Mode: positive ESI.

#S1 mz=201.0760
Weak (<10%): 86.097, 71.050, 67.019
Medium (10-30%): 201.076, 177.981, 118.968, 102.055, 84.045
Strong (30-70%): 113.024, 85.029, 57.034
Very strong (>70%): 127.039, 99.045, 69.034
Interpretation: Ion formula C9H13O5+; adduct and structure open. Collision energy 27.5.
Assigned peaks: 201.076: precursor; 127.039: C6H7O3+ loss of C3H6O2; 113.024: C5H5O3+ loss of C4H8O2; 99.045: C5H7O2+ loss of C4H6O3; 85.029: C4H5O2+ loss of C5H8O3; 71.050: C4H7O+ loss of C5H6O4; 69.034: C4H5O+ loss of C5H8O4; 67.019: C4H3O+ loss of C5H10O4; 57.034: C3H5O+ loss of C6H8O4

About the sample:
Study organism: Lycium chinense
Mass spectrometer: Q Exactive
Project: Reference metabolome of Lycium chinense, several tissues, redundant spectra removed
